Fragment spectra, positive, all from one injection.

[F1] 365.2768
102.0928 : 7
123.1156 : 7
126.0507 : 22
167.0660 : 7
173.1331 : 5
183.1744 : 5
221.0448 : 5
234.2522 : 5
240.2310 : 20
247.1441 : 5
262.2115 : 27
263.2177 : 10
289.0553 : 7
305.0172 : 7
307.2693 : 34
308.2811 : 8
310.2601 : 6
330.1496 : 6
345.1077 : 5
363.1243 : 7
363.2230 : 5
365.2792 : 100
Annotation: [M+Na]+ of C19H38N2O3: Lauramidopropyl betaine, CCCCCCCCCCCC(=O)NCCC[N+](C)(C)CC(=O)[O-], or an isomer much like it. tR 4.6 min.
Structure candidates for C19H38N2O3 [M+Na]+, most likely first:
  1.00 Lauramidopropyl betaine, CCCCCCCCCCCC(=O)NCCC[N+](C)(C)CC(=O)[O-]
  0.00 other
Peak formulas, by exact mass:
  102.0928 C5H12NO+
  126.0507 C4H9NNaO2+
  167.0660 C7H12NaO3+
  173.1331 C13H17+
  183.1744 C12H23O+
  240.2310 C15H30NO+
  262.2115 C15H29NNaO+
  307.2693 C17H36N2NaO+ (loss of C2H2O2)
  365.2792 C19H38N2NaO3+ precursor

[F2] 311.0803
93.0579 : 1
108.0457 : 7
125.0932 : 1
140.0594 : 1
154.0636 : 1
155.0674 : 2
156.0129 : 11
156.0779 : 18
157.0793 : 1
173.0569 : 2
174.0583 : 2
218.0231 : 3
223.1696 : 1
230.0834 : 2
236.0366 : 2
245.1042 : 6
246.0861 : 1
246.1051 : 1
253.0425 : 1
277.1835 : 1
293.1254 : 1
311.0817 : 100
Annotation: C12H14N4O4S, [M+H]+: Sulfadimethoxine or an isomer (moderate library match). COc1cc(NS(=O)(=O)c2ccc(N)cc2)nc(OC)n1 Could also be Sulfadoxine (COc1ncnc(NS(=O)(=O)c2ccc(N)cc2)c1OC). tR 3.4 min.
Peak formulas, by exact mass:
  108.0457 C6H6NO+
  156.0129 C6H6NO2S+
  156.0779 C6H10N3O2+
  173.0569 C6H9N2O4+
  218.0231 C6H8N3O4S+ (loss of C6H7N)
  236.0366 C11H10NO3S+ (loss of CH5N3O)
  245.1042 C12H13N4O2+ (loss of H2O2S)
  311.0817 C12H15N4O4S+ precursor

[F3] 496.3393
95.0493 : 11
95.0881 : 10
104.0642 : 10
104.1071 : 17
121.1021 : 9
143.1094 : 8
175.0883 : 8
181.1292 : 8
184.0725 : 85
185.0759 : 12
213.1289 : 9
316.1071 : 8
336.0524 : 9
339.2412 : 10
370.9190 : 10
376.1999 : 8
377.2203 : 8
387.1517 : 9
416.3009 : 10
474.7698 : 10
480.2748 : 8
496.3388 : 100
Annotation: Level 3: LPC 16:0 | C24H50NO7P | [M+H]+. Branching and the place of the chain on the backbone are not determined. tR 5.9 min.
Peak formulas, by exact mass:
  95.0493 C6H7O+
  104.1071 C5H14NO+
  121.1021 C9H13+
  184.0725 C5H15NO4P+
  213.1289 C15H17O+
  496.3388 C24H51NO7P+ precursor

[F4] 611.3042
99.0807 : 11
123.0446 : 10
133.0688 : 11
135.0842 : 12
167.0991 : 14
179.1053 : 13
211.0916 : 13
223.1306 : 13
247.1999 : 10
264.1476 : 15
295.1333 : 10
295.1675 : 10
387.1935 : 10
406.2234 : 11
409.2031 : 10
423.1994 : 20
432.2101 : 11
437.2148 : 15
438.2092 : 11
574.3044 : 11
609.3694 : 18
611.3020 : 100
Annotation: The ion is C29H48NaO12+. Another ion of the same compound would help confirm this. tR 5.1 min.
Peak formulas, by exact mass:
  99.0807 C6H11O+
  123.0446 C7H7O2+
  611.3020 C29H48NaO12+ precursor

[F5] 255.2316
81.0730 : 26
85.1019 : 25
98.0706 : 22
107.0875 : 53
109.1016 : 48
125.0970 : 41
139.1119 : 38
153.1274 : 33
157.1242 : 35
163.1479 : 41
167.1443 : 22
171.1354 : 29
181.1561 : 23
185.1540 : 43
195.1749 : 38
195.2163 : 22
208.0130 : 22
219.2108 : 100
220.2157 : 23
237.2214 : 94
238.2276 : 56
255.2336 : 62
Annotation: The ion is C16H31O2+. tR 7.2 min.
Peak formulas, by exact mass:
  85.1019 C6H13+
  109.1016 C8H13+
  125.0970 C8H13O+
  139.1119 C9H15O+
  153.1274 C10H17O+
  157.1242 C9H17O2+ (loss of C7H14)
  167.1443 C11H19O+ (loss of C5H12O)
  185.1540 C11H21O2+ (loss of C5H10)
  195.1749 C13H23O+ (loss of C3H8O)
  219.2108 C16H27+ (loss of 2 H2O)
  237.2214 C16H29O+ (loss of H2O)
  255.2336 C16H31O2+ precursor

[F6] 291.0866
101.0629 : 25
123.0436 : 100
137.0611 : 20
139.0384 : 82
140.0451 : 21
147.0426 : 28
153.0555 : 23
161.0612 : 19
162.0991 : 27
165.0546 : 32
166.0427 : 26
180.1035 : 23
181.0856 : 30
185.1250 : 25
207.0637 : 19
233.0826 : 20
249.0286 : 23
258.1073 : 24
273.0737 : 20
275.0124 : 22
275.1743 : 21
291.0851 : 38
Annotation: The ion is C15H15O6+. Likely class: Flavonoids. tR 1.9 min.
Peak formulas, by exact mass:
  123.0436 C7H7O2+
  137.0611 C8H9O2+
  139.0384 C7H7O3+
  147.0426 C9H7O2+
  153.0555 C8H9O3+
  161.0612 C10H9O2+
  165.0546 C9H9O3+
  207.0637 C11H11O4+ (loss of C4H4O2)
  233.0826 C13H13O4+ (loss of C2H2O2)
  273.0737 C15H13O5+ (loss of H2O)
  291.0851 C15H15O6+ precursor

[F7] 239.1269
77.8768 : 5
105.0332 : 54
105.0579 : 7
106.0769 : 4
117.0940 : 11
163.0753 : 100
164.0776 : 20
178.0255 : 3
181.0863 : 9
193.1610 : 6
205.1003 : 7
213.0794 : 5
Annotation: Likely formula C13H18O4 ([M+H]+, ion C13H19O4+). tR 4.0 min.
Structure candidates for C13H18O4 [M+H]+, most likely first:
  0.30 1-(2-hydroxypropoxy)propan-2-yl benzoate, CC(O)COCC(C)OC(=O)c1ccccc1
  0.12 3-(3-hydroxypropoxy)propyl benzoate, O=C(OCCCOCCCO)c1ccccc1
  0.06 2-(2-hydroxypropoxy)propyl benzoate, CC(O)COC(C)COC(=O)c1ccccc1
  0.06 1-(1-hydroxypropan-2-yloxy)propan-2-yl benzoate, CC(CO)OCC(C)OC(=O)c1ccccc1
  0.03 2-(1-hydroxypropan-2-yloxy)propyl benzoate, CC(CO)OC(C)COC(=O)c1ccccc1
  0.43 other
Peak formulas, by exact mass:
  105.0332 C7H5O+
  163.0753 C10H11O2+ (loss of C3H8O2)
  181.0863 C10H13O3+ (loss of C3H6O)

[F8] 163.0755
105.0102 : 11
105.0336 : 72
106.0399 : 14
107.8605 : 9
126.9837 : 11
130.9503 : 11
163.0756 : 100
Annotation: Likely formula C10H10O2 ([M+H]+, ion C10H11O2+). tR 6.1 min.
Structure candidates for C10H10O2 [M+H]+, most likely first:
  0.41 Benzoylacetone, CC(=O)CC(=O)c1ccccc1
  0.11 Allyl benzoate, C=CCOC(=O)c1ccccc1
  0.07 1-(7-methoxycyclohepta-1,3,4,6-tetraen-1-yl)ethanone, COC1=CC=C=CC=C1C(C)=O
  0.41 other
Peak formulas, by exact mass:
  105.0336 C7H5O+ (loss of C3H6O)
  163.0756 C10H11O2+ precursor

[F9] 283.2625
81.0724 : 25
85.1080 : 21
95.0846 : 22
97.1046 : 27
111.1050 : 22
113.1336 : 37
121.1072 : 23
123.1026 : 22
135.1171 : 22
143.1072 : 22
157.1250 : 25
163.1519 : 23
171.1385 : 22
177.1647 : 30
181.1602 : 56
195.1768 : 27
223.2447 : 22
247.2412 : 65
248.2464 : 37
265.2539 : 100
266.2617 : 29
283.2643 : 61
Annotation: The ion is C18H35O2+. tR 7.7 min.
Peak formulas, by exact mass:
  95.0846 C7H11+
  113.1336 C8H17+
  135.1171 C10H15+
  143.1072 C8H15O2+
  171.1385 C10H19O2+
  181.1602 C12H21O+
  195.1768 C13H23O+ (loss of C5H12O)
  223.2447 C16H31+ (loss of C2H4O2)
  247.2412 C18H31+ (loss of 2 H2O)
  265.2539 C18H33O+ (loss of H2O)
  283.2643 C18H35O2+ precursor

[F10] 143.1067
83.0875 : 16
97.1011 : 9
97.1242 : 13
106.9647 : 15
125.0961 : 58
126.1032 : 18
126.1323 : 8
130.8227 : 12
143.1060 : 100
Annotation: Likely formula C8H14O2 ([M+H]+, ion C8H15O2+). tR 1.4 min.
Structure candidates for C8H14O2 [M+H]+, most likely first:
  0.09 gamma-Octanolactone, CCCCC1CCC(=O)O1
  0.04 CCCC1CCCC(=O)O1
  0.87 other
Peak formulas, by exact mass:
  83.0875 C6H11+ (loss of C2H4O2)
  97.1011 C7H13+ (loss of CH2O2)
  125.0961 C8H13O+ (loss of H2O)
  143.1060 C8H15O2+ precursor

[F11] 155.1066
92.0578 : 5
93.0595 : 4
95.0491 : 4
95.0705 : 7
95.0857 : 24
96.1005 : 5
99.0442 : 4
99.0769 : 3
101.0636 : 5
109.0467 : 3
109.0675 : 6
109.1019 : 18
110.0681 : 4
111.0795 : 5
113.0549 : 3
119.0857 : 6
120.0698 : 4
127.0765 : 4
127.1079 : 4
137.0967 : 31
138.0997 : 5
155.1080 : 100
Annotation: The ion is C9H15O2+. tR 3.8 min.
Peak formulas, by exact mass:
  95.0491 C6H7O+ (loss of C3H8O)
  95.0857 C7H11+ (loss of C2H4O2)
  99.0442 C5H7O2+ (loss of C4H8)
  109.1019 C8H13+ (loss of CH2O2)
  111.0795 C7H11O+ (loss of C2H4O)
  119.0857 C9H11+ (loss of 2 H2O)
  127.0765 C7H11O2+ (loss of C2H4)
  137.0967 C9H13O+ (loss of H2O)
  155.1080 C9H15O2+ precursor

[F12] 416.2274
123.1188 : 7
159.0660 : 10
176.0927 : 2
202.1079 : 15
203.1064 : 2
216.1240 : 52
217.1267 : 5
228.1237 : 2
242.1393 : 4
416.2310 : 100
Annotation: Likely formula C20H33NO8 ([M+H]+, ion C20H34NO8+). tR 2.6 min.
Structure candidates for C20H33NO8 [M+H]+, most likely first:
  0.17 COC(=O)CCC(=O)OCCN1C(C)(C)CC(OC(=O)CCC(=O)O)CC1(C)C (in silico)
  0.83 other
Peak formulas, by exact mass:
  123.1188 C9H15+
  159.0660 C7H11O4+
  202.1079 C9H16NO4+
  216.1240 C10H18NO4+
  242.1393 C12H20NO4+
  416.2310 C20H34NO8+ precursor

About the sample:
Study organism: Homo sapiens
Mass spectrometer: maXis
Preparation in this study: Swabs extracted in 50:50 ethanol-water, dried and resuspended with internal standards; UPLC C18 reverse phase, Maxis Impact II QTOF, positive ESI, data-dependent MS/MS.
This injection: time: Week 11; method: reverse phase C18, positive ESI, Maxis Impact II; material: shirt swab
Title: Lululemon clothes study
Tags: clothes, beauty
MassIVE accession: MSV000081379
